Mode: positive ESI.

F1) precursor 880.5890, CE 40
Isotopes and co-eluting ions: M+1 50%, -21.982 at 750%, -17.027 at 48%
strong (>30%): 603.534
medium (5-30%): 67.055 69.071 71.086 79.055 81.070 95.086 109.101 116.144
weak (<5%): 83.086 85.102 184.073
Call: C45H87NO13P+; most likely C45H83O13P as [M+NH4]+. No structure assigned. Class: Glycerophospholipids. Confidence 0.93. Observed at 6.9 min.
Fragment ions: 67.055 C5H7+; 69.071 C5H9+; 71.086 C5H11+; 79.055 C6H7+; 81.070 C6H9+; 83.086 C6H11+; 85.102 C6H13+; 95.086 C7H11+; 109.101 C8H13+; 184.073 C5H15NO4P+; 603.534 C39H71O4+

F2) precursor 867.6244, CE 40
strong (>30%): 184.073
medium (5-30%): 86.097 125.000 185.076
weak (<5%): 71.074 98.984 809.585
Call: Unknown. Observed at 6.9 min.

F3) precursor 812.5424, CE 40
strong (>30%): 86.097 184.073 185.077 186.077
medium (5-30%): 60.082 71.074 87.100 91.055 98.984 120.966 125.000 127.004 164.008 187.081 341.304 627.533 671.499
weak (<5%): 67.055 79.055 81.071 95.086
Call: Composition C44H79NO10P+; not identified further. Class: Glycerophospholipids. Confidence 0.97. Observed at 7.0 min.
Fragment ions: 60.082 C3H10N+; 67.055 C5H7+; 79.055 C6H7+; 81.071 C6H9+; 86.097 C5H12N+; 91.055 C7H7+; 95.086 C7H11+; 98.984 H4O4P+; 125.000 C2H6O4P+; 127.004 C5H3O4+; 184.073 C5H15NO4P+; 186.077 C8H12NO4+; 627.533 C41H71O4+ (C3H8NO6P lost)

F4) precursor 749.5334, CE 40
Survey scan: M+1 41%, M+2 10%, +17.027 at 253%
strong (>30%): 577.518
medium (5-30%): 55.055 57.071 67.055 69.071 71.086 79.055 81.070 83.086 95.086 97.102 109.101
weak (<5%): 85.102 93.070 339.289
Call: C40H78O10P+; most likely C40H77O10P as [M+H]+. No structure assigned. Class: Glycerophospholipids. Confidence 0.97. Observed at 7.1 min.
Fragment ions: 55.055 C4H7+; 57.071 C4H9+; 67.055 C5H7+; 69.071 C5H9+; 71.086 C5H11+; 79.055 C6H7+; 81.070 C6H9+; 83.086 C6H11+; 85.102 C6H13+; 93.070 C7H9+; 95.086 C7H11+; 97.102 C7H13+; 109.101 C8H13+; 339.289 C21H39O3+; 577.518 C37H69O4+ (C3H9O6P lost)

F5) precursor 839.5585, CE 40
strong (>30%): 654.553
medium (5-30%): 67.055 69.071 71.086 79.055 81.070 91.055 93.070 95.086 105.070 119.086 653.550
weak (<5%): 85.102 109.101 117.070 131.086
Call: Composition C48H81NaO8P+; not identified further. Another ion of the same compound would help confirm this. Confidence 0.91. Observed at 7.1 min.
Fragment ions: 67.055 C5H7+; 69.071 C5H9+; 71.086 C5H11+; 79.055 C6H7+; 81.070 C6H9+; 85.102 C6H13+; 91.055 C7H7+; 93.070 C7H9+; 95.086 C7H11+; 105.070 C8H9+; 109.101 C8H13+; 117.070 C9H9+; 119.086 C9H11+; 131.086 C10H11+

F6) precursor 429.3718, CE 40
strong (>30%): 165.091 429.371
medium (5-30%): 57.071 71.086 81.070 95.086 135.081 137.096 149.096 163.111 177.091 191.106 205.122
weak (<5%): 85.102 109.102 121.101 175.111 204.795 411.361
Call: Composition C29H49O2+; not identified further. Class: Prenol lipids. Confidence 0.98. Observed at 7.2 min.
Fragment ions: 57.071 C4H9+; 71.086 C5H11+; 81.070 C6H9+; 85.102 C6H13+; 95.086 C7H11+; 109.102 C8H13+; 121.101 C9H13+; 135.081 C9H11O+; 137.096 C9H13O+; 149.096 C10H13O+; 163.111 C11H15O+; 165.091 C10H13O2+; 175.111 C12H15O+; 177.091 C11H13O2+; 191.106 C12H15O2+; 205.122 C13H17O2+; 411.361 C29H47O+ (H2O lost); 429.371 C29H49O2+ precursor
Ranked candidates for C29H48O2 [M+H]+: Cc1c(C)c2c(c(C)c1O)CCC(C)(C=CCC(C)CCCC(C)CCCC(C)C)O2 (26%); not listed (74%)

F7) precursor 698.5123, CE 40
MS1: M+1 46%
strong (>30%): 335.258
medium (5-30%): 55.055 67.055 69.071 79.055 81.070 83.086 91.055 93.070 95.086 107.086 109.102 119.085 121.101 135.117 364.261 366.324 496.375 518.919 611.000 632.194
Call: Composition C39H73NO7P+; not identified further. Confidence 0.99. Observed at 7.2 min.
Fragment ions: 55.055 C4H7+; 67.055 C5H7+; 69.071 C5H9+; 79.055 C6H7+; 81.070 C6H9+; 83.086 C6H11+; 91.055 C7H7+; 93.070 C7H9+; 95.086 C7H11+; 107.086 C8H11+; 109.102 C8H13+; 119.085 C9H11+; 121.101 C9H13+; 135.117 C10H15+; 335.258 C21H35O3+; 364.261 C18H39NO4P+; 496.375 C25H55NO6P+

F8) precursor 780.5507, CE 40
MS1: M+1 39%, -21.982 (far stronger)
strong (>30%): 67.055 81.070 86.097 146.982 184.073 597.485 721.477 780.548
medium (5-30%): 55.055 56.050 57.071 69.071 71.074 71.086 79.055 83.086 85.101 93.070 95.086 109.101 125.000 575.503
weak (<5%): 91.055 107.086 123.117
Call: C42H80NNaO8P+; most likely C42H80NO8P as [M+Na]+. No structure assigned. Confidence 0.95. Observed at 7.3 min.
Fragment ions: 55.055 C4H7+; 56.050 C3H6N+; 57.071 C4H9+; 67.055 C5H7+; 69.071 C5H9+; 71.086 C5H11+; 79.055 C6H7+; 81.070 C6H9+; 83.086 C6H11+; 85.101 C6H13+; 86.097 C5H12N+; 91.055 C7H7+; 93.070 C7H9+; 95.086 C7H11+; 107.086 C8H11+; 109.101 C8H13+; 123.117 C9H15+; 146.982 C2H5NaO4P+; 721.477 C39H71NaO8P+ (C3H9N lost); 780.548 C42H80NNaO8P+ precursor

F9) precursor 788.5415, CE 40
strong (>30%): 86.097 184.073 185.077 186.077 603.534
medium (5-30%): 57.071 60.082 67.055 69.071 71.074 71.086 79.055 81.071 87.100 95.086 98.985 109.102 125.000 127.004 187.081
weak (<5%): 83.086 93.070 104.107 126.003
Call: C42H79NO10P+; most likely C42H78NO10P as [M+H]+. No structure assigned. Class: Glycerophospholipids. Confidence 0.97. Observed at 7.3 min.
Fragment ions: 57.071 C4H9+; 60.082 C3H10N+; 67.055 C5H7+; 69.071 C5H9+; 71.086 C5H11+; 79.055 C6H7+; 81.071 C6H9+; 83.086 C6H11+; 86.097 C5H12N+; 93.070 C7H9+; 95.086 C7H11+; 98.985 H4O4P+; 104.107 C5H14NO+; 109.102 C8H13+; 125.000 C2H6O4P+; 184.073 C5H15NO4P+; 186.077 C8H12NO4+; 603.534 C39H71O4+ (C3H8NO6P lost)

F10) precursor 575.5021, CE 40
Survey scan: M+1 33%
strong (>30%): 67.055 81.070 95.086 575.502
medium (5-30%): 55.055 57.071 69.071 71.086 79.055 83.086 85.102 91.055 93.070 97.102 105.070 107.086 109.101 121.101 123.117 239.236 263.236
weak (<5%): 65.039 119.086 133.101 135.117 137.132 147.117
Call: Composition C37H67O4+; not identified further. Class: Glycerolipids. Confidence 1.00. Observed at 7.7 min.
Fragment ions: 55.055 C4H7+; 57.071 C4H9+; 65.039 C5H5+; 67.055 C5H7+; 69.071 C5H9+; 71.086 C5H11+; 79.055 C6H7+; 81.070 C6H9+; 83.086 C6H11+; 85.102 C6H13+; 91.055 C7H7+; 93.070 C7H9+; 95.086 C7H11+; 97.102 C7H13+; 105.070 C8H9+; 107.086 C8H11+; 109.101 C8H13+; 119.086 C9H11+; 121.101 C9H13+; 123.117 C9H15+; 133.101 C10H13+; 135.117 C10H15+; 137.132 C10H17+; 147.117 C11H15+; 239.236 C16H31O+; 263.236 C18H31O+; 575.502 C37H67O4+ precursor

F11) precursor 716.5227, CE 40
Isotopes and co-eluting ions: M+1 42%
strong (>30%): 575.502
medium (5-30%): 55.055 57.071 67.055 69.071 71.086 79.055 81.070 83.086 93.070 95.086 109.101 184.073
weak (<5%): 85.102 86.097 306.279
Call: Composition C39H75NO8P+; not identified further. Class: Glycerophospholipids. Confidence 1.00. Observed at 7.8 min.
Fragment ions: 55.055 C4H7+; 57.071 C4H9+; 67.055 C5H7+; 69.071 C5H9+; 71.086 C5H11+; 79.055 C6H7+; 81.070 C6H9+; 83.086 C6H11+; 85.102 C6H13+; 86.097 C5H12N+; 93.070 C7H9+; 95.086 C7H11+; 109.101 C8H13+; 184.073 C5H15NO4P+; 306.279 C20H36NO+; 575.502 C37H67O4+ (C2H8NO4P lost)

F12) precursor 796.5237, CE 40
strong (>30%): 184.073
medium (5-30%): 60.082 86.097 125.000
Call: Composition C45H76NNaO7P+; not identified further. Class: Glycerophospholipids. Another ion of the same compound would help confirm this. Confidence 0.92. Observed at 7.8 min.
Fragment ions: 60.082 C3H10N+; 86.097 C5H12N+

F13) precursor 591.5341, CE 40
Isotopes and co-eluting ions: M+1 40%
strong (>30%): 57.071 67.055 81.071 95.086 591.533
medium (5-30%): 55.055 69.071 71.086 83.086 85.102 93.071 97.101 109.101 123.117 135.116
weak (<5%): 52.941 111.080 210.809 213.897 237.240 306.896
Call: C38H71O4+; most likely C38H72O5 as [M+H-H2O]+. No structure assigned. Confidence 0.94. Observed at 8.1 min.
Fragment ions: 55.055 C4H7+; 57.071 C4H9+; 67.055 C5H7+; 69.071 C5H9+; 71.086 C5H11+; 81.071 C6H9+; 83.086 C6H11+; 85.102 C6H13+; 93.071 C7H9+; 95.086 C7H11+; 97.101 C7H13+; 109.101 C8H13+; 111.080 C7H11O+; 123.117 C9H15+; 135.116 C10H15+; 591.533 C38H71O4+ precursor

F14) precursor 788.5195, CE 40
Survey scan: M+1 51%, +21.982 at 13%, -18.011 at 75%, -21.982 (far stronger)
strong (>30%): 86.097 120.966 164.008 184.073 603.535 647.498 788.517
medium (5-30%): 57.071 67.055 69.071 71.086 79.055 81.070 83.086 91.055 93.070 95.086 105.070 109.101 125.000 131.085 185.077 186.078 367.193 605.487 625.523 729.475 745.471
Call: Composition C43H76NNaO8P+; not identified further. Class: Glycerophospholipids. Another ion of the same compound would help confirm this. Confidence 0.96. Observed at 8.1 min.
Fragment ions: 57.071 C4H9+; 67.055 C5H7+; 69.071 C5H9+; 71.086 C5H11+; 79.055 C6H7+; 81.070 C6H9+; 83.086 C6H11+; 86.097 C5H12N+; 91.055 C7H7+; 93.070 C7H9+; 95.086 C7H11+; 105.070 C8H9+; 109.101 C8H13+; 131.085 C10H11+; 164.008 C2H8NNaO4P+; 367.193 C23H27O4+; 625.523 C41H69O4+ (C2H7NNaO4P lost); 745.471 C40H69NNaO8P+•; 788.517 C43H76NNaO8P+ precursor

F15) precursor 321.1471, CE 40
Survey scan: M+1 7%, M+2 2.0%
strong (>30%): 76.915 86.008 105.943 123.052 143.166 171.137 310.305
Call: Not annotated. Observed at 8.2 min.

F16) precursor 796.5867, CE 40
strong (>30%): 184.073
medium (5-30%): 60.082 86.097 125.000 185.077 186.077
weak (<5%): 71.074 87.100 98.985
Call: Tentative composition C45H83NO8P+. Observed at 8.3 min.
Fragment ions: 60.082 C3H10N+; 86.097 C5H12N+; 98.985 H4O4P+; 125.000 C2H6O4P+; 184.073 C5H15NO4P+

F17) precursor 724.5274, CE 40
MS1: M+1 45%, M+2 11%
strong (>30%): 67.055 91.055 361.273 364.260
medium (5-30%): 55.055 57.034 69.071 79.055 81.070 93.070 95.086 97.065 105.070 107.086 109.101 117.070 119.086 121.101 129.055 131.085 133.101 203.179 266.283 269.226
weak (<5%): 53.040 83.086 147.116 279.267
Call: Composition C41H75NO7P+; not identified further. Class: Glycerophospholipids. Confidence 1.00. Observed at 8.5 min.
Fragment ions: 53.040 C4H5+; 55.055 C4H7+; 57.034 C3H5O+; 67.055 C5H7+; 69.071 C5H9+; 79.055 C6H7+; 81.070 C6H9+; 83.086 C6H11+; 91.055 C7H7+; 93.070 C7H9+; 95.086 C7H11+; 97.065 C6H9O+; 105.070 C8H9+; 107.086 C8H11+; 109.101 C8H13+; 117.070 C9H9+; 119.086 C9H11+; 121.101 C9H13+; 129.055 C6H9O3+; 131.085 C10H11+; 133.101 C10H13+; 147.116 C11H15+; 203.179 C15H23+; 266.283 C18H36N+; 269.226 C20H29+; 279.267 C19H35O+; 361.273 C23H37O3+; 364.260 C18H39NO4P+

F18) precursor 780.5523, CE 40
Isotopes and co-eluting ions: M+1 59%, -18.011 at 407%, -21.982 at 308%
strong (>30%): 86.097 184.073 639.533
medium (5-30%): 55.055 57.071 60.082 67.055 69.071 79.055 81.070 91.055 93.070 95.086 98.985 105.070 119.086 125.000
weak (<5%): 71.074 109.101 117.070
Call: Composition C44H79NO8P+; not identified further. Class: Glycerophospholipids. Confidence 0.98. Observed at 8.5 min.
Fragment ions: 55.055 C4H7+; 57.071 C4H9+; 60.082 C3H10N+; 67.055 C5H7+; 69.071 C5H9+; 79.055 C6H7+; 81.070 C6H9+; 86.097 C5H12N+; 91.055 C7H7+; 93.070 C7H9+; 95.086 C7H11+; 98.985 H4O4P+; 105.070 C8H9+; 109.101 C8H13+; 117.070 C9H9+; 119.086 C9H11+; 125.000 C2H6O4P+; 184.073 C5H15NO4P+

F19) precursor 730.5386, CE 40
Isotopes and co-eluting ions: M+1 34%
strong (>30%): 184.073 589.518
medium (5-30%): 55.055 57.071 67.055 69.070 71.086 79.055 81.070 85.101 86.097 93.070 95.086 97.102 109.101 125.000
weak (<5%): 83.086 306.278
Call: Composition C40H77NO8P+; not identified further. Class: Glycerophospholipids. Confidence 1.00. Observed at 8.8 min.
Fragment ions: 55.055 C4H7+; 57.071 C4H9+; 67.055 C5H7+; 69.070 C5H9+; 71.086 C5H11+; 79.055 C6H7+; 81.070 C6H9+; 83.086 C6H11+; 85.101 C6H13+; 86.097 C5H12N+; 93.070 C7H9+; 95.086 C7H11+; 97.102 C7H13+; 109.101 C8H13+; 125.000 C2H6O4P+; 184.073 C5H15NO4P+; 589.518 C38H69O4+ (C2H8NO4P lost)

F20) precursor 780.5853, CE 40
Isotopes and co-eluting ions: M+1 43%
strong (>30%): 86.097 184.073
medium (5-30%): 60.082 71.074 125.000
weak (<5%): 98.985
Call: Composition C45H83NO7P+; not identified further. Class: Glycerophospholipids. Confidence 0.99. Observed at 8.9 min.
Fragment ions: 60.082 C3H10N+; 86.097 C5H12N+; 98.985 H4O4P+; 125.000 C2H6O4P+; 184.073 C5H15NO4P+

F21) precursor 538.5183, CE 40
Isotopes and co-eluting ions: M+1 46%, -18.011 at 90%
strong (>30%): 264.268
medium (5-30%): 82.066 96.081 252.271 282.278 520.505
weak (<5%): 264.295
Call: Fragments are those of a ceramide. Mass fits Cer 18:1;O2/16:0, C34H67NO3, as [M+H]+. Observed at 8.9 min.
Fragment ions: 82.066 C5H8N+; 96.081 C6H10N+; 252.271 C17H34N+; 264.268 C18H34N+

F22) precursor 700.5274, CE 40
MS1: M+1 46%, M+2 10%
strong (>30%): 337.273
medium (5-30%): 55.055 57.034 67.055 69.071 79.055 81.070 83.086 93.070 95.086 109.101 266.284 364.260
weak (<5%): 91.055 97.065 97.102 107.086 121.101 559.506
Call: Composition C39H75NO7P+; not identified further. Class: Glycerophospholipids. Confidence 1.00. Observed at 8.9 min.
Fragment ions: 55.055 C4H7+; 57.034 C3H5O+; 67.055 C5H7+; 69.071 C5H9+; 79.055 C6H7+; 81.070 C6H9+; 83.086 C6H11+; 91.055 C7H7+; 93.070 C7H9+; 95.086 C7H11+; 97.065 C6H9O+; 97.102 C7H13+; 107.086 C8H11+; 109.101 C8H13+; 121.101 C9H13+; 266.284 C18H36N+; 337.273 C21H37O3+; 364.260 C18H39NO4P+

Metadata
Source: Mus musculus
Instrument: Thermo Q Exactive Plus Orbitrap
Method: positive ion mode, reversed phase C18
Genotype: Fgf21 floxed control (wild type)
Time: 3 days post-surgery
Material: heart
Treatment: transverse aortic constriction
Sample: surgery: TAC
Study: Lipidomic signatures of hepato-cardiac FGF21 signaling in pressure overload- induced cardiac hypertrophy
